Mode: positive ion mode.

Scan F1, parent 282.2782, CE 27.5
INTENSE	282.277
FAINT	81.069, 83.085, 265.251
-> Composition C18H36NO+; not identified further. Possibly formed in the source. Estimated probability 0.98. Elutes at 20.0 min.
Peak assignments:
- 282.277 precursor
- 265.251 C18H33O+
- 83.085 C6H11+
- 81.069 C6H9+

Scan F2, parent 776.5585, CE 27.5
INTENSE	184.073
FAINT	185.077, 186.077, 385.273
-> Composition C45H79NO7P+; not identified further. Likely class: Glycerophospholipids. Estimated probability 0.95. Elutes at 20.3 min.
Peak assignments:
- 385.273 C25H37O3+

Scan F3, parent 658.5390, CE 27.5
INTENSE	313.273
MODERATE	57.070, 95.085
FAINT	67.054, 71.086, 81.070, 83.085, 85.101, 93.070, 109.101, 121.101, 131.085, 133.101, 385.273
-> Likely formula C41H68O5 ([M+NH4]+, ion C41H72NO5+). Likely class: Glycerolipids. Estimated probability 0.98. Elutes at 20.0 min.
Peak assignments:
- 385.273 C25H37O3+
- 313.273 C19H37O3+
- 133.101 C10H13+
- 131.085 C10H11+
- 121.101 C9H13+
- 109.101 C8H13+
- 95.085 C7H11+
- 93.070 C7H9+
- 85.101 C6H13+
- 83.085 C6H11+
- 81.070 C6H9+
- 71.086 C5H11+
- 67.054 C5H7+
- 57.070 C4H9+

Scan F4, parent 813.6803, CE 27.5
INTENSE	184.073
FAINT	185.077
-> Level 3: SM 42:2;O2 | C47H93N2O6P | [M+H]+. Only the total of carbons and double bonds is known. Elutes at 20.2 min.

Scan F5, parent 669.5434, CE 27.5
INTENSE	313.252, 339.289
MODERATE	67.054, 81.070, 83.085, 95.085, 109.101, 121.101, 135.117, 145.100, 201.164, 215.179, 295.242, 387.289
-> Best ion formula, uncertain: C43H73O5+. Elutes at 20.4 min.
Peak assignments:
- 387.289 C25H39O3+
- 339.289 C21H39O3+
- 313.252 C22H33O+
- 295.242 C22H31+
- 215.179 C16H23+
- 201.164 C15H21+
- 145.100 C11H13+
- 135.117 C10H15+
- 121.101 C9H13+
- 109.101 C8H13+
- 95.085 C7H11+
- 83.085 C6H11+
- 81.070 C6H9+
- 67.054 C5H7+

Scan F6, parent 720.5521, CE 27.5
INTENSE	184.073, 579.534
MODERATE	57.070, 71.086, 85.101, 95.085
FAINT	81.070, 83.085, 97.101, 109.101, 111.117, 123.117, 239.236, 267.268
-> Composition C39H79NO8P+; not identified further. Likely class: Glycerophospholipids. Estimated probability 1.00. Elutes at 20.0 min.
Peak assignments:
- 579.534 C37H71O4+
- 267.268 C18H35O+
- 239.236 C16H31O+
- 123.117 C9H15+
- 111.117 C8H15+
- 109.101 C8H13+
- 97.101 C7H13+
- 95.085 C7H11+
- 85.101 C6H13+
- 83.085 C6H11+
- 81.070 C6H9+
- 71.086 C5H11+
- 57.070 C4H9+

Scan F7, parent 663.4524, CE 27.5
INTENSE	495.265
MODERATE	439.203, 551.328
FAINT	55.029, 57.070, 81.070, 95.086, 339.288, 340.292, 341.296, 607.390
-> C42H63O4P, [M+H]+: Tris(2,4-di-tert-butylphenyl)phosphate or an isomer (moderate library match). CC(C)(C)c1ccc(OP(=O)(Oc2ccc(C(C)(C)C)cc2C(C)(C)C)Oc2ccc(C(C)(C)C)cc2C(C)(C)C)c(C(C)(C)C)c1. Class: Organic acids and derivatives / Organic phosphoric acids and derivatives. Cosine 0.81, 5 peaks. Elutes at 20.3 min.
Peak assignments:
- 607.390 C38H56O4P+
- 551.328 C34H48O4P+
- 495.265 C30H40O4P+
- 439.203 C26H32O4P+

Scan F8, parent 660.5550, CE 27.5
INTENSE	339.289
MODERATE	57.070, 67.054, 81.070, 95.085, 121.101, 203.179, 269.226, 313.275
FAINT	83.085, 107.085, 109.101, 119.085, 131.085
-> Composition C41H74NO5+; not identified further. Likely class: Glycerolipids. Estimated probability 0.99. Elutes at 20.4 min.
Peak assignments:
- 339.289 C21H39O3+
- 313.275 C22H35N+•
- 269.226 C20H29+
- 203.179 C15H23+
- 131.085 C10H11+
- 121.101 C9H13+
- 119.085 C9H11+
- 109.101 C8H13+
- 107.085 C8H11+
- 95.085 C7H11+
- 83.085 C6H11+
- 81.070 C6H9+
- 67.054 C5H7+
- 57.070 C4H9+

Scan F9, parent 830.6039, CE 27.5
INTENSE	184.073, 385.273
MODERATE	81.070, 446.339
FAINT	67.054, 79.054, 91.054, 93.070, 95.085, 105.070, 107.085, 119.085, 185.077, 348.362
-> Composition C49H85NO7P+; not identified further. Likely class: Glycerophospholipids. Estimated probability 0.99. Elutes at 20.3 min.
Peak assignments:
- 446.339 C24H49NO4P+
- 385.273 C25H37O3+
- 348.362 C24H46N+
- 119.085 C9H11+
- 107.085 C8H11+
- 105.070 C8H9+
- 95.085 C7H11+
- 93.070 C7H9+
- 91.054 C7H7+
- 81.070 C6H9+
- 79.054 C6H7+
- 67.054 C5H7+

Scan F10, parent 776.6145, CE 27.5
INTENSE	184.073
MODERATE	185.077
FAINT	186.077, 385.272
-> Likely formula C43H86NO8P ([M+H]+, ion C43H87NO8P+). Likely class: Glycerophospholipids. Estimated probability 0.99. Elutes at 20.3 min.
Peak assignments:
- 385.272 C25H37O3+

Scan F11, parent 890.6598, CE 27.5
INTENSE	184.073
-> [M+H]+ of PC 44:6, C52H92NO8P. Estimated probability 1.00. Elutes at 20.1 min.

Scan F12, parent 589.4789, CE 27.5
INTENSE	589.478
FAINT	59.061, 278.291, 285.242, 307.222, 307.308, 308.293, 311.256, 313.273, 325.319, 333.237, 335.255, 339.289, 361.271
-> Likely formula C35H66O5 ([M+Na]+, ion C35H66NaO5+). Likely class: Glycerolipids. Estimated probability 0.92. Elutes at 20.3 min.
Peak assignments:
- 589.478 precursor
- 361.271 C21H38NaO3+
- 339.289 C21H39O3+
- 335.255 C19H36NaO3+
- 313.273 C19H37O3+
- 311.256 C17H36NaO3+
- 285.242 C17H33O3+

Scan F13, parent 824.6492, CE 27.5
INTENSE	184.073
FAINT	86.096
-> Lipid: PC O-40:4 (C48H90NO7P, [M+H]+). Elutes at 19.9 min.
Peak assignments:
- 86.096 C5H12N+

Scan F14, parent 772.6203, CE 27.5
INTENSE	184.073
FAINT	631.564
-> [M+H]+ of PC O-36:2, C44H86NO7P (rule-based lipid annotation). Only the total of carbons and double bonds is known. Elutes at 20.4 min.
Peak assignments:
- 631.564 C41H75O4+

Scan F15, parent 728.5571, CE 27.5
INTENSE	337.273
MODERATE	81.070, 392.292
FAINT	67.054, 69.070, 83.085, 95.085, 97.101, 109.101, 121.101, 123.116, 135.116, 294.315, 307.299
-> Composition C41H79NO7P+; not identified further. Likely class: Glycerophospholipids. Estimated probability 1.00. Elutes at 20.0 min.
Peak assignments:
- 392.292 C20H43NO4P+
- 337.273 C21H37O3+
- 307.299 C21H39O+
- 294.315 C20H40N+
- 135.116 C10H15+
- 123.116 C9H15+
- 121.101 C9H13+
- 109.101 C8H13+
- 97.101 C7H13+
- 95.085 C7H11+
- 83.085 C6H11+
- 81.070 C6H9+
- 69.070 C5H9+
- 67.054 C5H7+

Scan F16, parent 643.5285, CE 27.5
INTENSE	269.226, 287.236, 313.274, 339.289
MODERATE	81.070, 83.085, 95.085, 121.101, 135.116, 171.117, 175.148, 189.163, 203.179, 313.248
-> Likely formula C41H70O5 ([M+H]+, ion C41H71O5+). Likely class: Glycerolipids. Estimated probability 0.95. Elutes at 20.3 min.
Peak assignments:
- 339.289 C21H39O3+
- 313.274 C19H37O3+
- 287.236 C20H31O+
- 269.226 C20H29+
- 203.179 C15H23+
- 189.163 C14H21+
- 175.148 C13H19+
- 171.117 C13H15+
- 135.116 C10H15+
- 121.101 C9H13+
- 95.085 C7H11+
- 83.085 C6H11+
- 81.070 C6H9+

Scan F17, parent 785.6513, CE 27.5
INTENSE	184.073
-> Likely formula C45H89N2O6P ([M+H]+, ion C45H90N2O6P+). Estimated probability 0.92. Elutes at 19.9 min.

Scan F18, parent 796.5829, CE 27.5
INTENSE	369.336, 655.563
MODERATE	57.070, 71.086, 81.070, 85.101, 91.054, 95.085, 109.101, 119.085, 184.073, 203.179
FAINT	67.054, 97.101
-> Composition C45H83NO8P+; not identified further. Likely class: Glycerophospholipids. Estimated probability 1.00. Elutes at 20.2 min.
Peak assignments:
- 655.563 C43H75O4+
- 369.336 C23H45O3+
- 203.179 C15H23+
- 119.085 C9H11+
- 109.101 C8H13+
- 97.101 C7H13+
- 95.085 C7H11+
- 91.054 C7H7+
- 85.101 C6H13+
- 81.070 C6H9+
- 71.086 C5H11+
- 67.054 C5H7+
- 57.070 C4H9+

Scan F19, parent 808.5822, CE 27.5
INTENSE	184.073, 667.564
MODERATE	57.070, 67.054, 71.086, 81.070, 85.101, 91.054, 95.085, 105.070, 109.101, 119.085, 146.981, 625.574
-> Composition C46H83NO8P+; not identified further. Likely class: Glycerophospholipids. Estimated probability 0.98. Elutes at 20.0 min.
Peak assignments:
- 667.564 C44H75O4+
- 625.574 C39H77O5+
- 119.085 C9H11+
- 109.101 C8H13+
- 105.070 C8H9+
- 95.085 C7H11+
- 91.054 C7H7+
- 85.101 C6H13+
- 81.070 C6H9+
- 71.086 C5H11+
- 67.054 C5H7+
- 57.070 C4H9+

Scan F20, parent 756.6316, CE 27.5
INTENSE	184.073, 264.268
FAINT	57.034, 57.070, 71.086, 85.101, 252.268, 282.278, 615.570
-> Lipid: HexCer 18:1;O2/20:0 (C44H85NO8, [M+H]+). Elutes at 20.3 min.
Peak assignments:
- 615.570 C41H75O3+
- 282.278 C18H36NO+
- 264.268 C18H34N+
- 252.268 C17H34N+
- 85.101 C6H13+
- 71.086 C5H11+
- 57.070 C4H9+
- 57.034 C3H5O+

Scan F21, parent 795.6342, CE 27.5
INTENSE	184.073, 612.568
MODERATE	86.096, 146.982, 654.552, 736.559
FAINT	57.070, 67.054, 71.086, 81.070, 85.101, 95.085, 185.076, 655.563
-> Composition C44H89N2NaO6P+; not identified further. Likely class: Sphingolipids. Another ion of the same compound would help confirm this. Estimated probability 0.98. Elutes at 20.3 min.
Peak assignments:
- 736.559 C41H80NNaO6P+
- 612.568 C39H75NNaO2+
- 146.982 C2H5NaO4P+
- 95.085 C7H11+
- 86.096 C5H12N+
- 85.101 C6H13+
- 81.070 C6H9+
- 71.086 C5H11+
- 67.054 C5H7+
- 57.070 C4H9+

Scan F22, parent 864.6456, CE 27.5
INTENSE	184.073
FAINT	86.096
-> Likely formula C50H90NO8P ([M+H]+, ion C50H91NO8P+). Likely class: Glycerophospholipids. Estimated probability 1.00. Elutes at 20.3 min.
Peak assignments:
- 86.096 C5H12N+

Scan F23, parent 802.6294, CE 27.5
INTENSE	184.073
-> [M+H]+ of PC 37:1, C45H88NO8P. Estimated probability 1.00. Elutes at 20.2 min.

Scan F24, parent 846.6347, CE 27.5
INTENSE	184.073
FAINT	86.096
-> Likely formula C50H88NO7P ([M+H]+, ion C50H89NO7P+). Likely class: Glycerophospholipids. Estimated probability 0.99. Elutes at 19.9 min.
Peak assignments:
- 86.096 C5H12N+

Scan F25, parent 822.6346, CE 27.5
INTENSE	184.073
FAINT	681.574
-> [M+H]+ of PC O-40:5, C48H88NO7P (rule-based lipid annotation). Only the total of carbons and double bonds is known. Elutes at 19.9 min.

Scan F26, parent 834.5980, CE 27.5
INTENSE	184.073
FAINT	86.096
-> Composition C46H86NNaO8P+; not identified further. Likely class: Glycerophospholipids. Another ion of the same compound would help confirm this. Estimated probability 0.96. Elutes at 19.9 min.
Peak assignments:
- 86.096 C5H12N+

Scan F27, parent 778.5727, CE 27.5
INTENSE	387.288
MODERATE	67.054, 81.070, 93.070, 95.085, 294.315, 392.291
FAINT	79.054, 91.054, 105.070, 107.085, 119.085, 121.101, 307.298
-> Composition C45H81NO7P+; not identified further. Likely class: Glycerophospholipids. Estimated probability 1.00. Elutes at 20.1 min.
Peak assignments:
- 392.291 C20H43NO4P+
- 387.288 C25H39O3+
- 307.298 C21H39O+
- 294.315 C20H40N+
- 121.101 C9H13+
- 119.085 C9H11+
- 107.085 C8H11+
- 105.070 C8H9+
- 95.085 C7H11+
- 93.070 C7H9+
- 91.054 C7H7+
- 81.070 C6H9+
- 79.054 C6H7+
- 67.054 C5H7+

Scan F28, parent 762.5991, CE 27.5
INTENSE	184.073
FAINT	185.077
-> Likely formula C42H84NO8P ([M+H]+, ion C42H85NO8P+). Likely class: Glycerophospholipids. Estimated probability 1.00. Elutes at 20.3 min.

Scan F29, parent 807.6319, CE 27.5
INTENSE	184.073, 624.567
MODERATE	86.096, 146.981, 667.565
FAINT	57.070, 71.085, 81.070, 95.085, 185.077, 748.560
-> Composition C45H89N2NaO6P+; not identified further. Likely class: Sphingolipids. Estimated probability 0.97. Elutes at 20.1 min.
Peak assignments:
- 748.560 C42H80NNaO6P+
- 624.567 C40H75NNaO2+
- 146.981 C2H5NaO4P+
- 95.085 C7H11+
- 86.096 C5H12N+
- 81.070 C6H9+
- 71.085 C5H11+
- 57.070 C4H9+

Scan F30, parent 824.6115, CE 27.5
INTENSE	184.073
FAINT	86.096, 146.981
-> Likely formula C47H86NO8P ([M+H]+, ion C47H87NO8P+). Estimated probability 0.99. Elutes at 20.2 min.
Peak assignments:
- 86.096 C5H12N+

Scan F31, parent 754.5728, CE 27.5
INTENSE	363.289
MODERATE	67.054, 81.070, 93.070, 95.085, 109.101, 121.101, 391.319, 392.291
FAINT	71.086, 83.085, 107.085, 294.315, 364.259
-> Composition C43H81NO7P+; not identified further. Likely class: Glycerophospholipids. Estimated probability 1.00. Elutes at 20.1 min.
Peak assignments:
- 392.291 C20H43NO4P+
- 391.319 C25H43O3+
- 364.259 C22H36O4+•
- 363.289 C23H39O3+
- 294.315 C20H40N+
- 121.101 C9H13+
- 109.101 C8H13+
- 107.085 C8H11+
- 95.085 C7H11+
- 93.070 C7H9+
- 83.085 C6H11+
- 81.070 C6H9+
- 71.086 C5H11+
- 67.054 C5H7+

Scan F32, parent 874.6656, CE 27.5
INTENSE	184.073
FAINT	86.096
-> Likely formula C52H92NO7P ([M+H]+, ion C52H93NO7P+). Likely class: Glycerophospholipids. Estimated probability 0.98. Elutes at 20.0 min.
Peak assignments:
- 86.096 C5H12N+

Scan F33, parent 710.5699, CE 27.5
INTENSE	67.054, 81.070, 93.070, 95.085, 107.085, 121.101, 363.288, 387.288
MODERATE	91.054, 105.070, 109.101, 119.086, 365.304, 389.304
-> Likely formula C45H72O5 ([M+NH4]+, ion C45H76NO5+). Estimated probability 0.94. Elutes at 20.0 min.
Peak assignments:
- 389.304 C25H41O3+
- 387.288 C25H39O3+
- 365.304 C23H41O3+
- 363.288 C23H39O3+
- 121.101 C9H13+
- 119.086 C9H11+
- 109.101 C8H13+
- 107.085 C8H11+
- 105.070 C8H9+
- 95.085 C7H11+
- 93.070 C7H9+
- 91.054 C7H7+
- 81.070 C6H9+
- 67.054 C5H7+

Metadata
Acquired on: Thermo Q Exactive Orbitrap
Sample metadata: run type: pooled QC; method: positive mode; material: Heart; chromatography: Reversed phase; Imtakt Cadenza CD-C18 (150 x 2.1mm, 3um); genotype: WT; treatment: Control Diet
Study: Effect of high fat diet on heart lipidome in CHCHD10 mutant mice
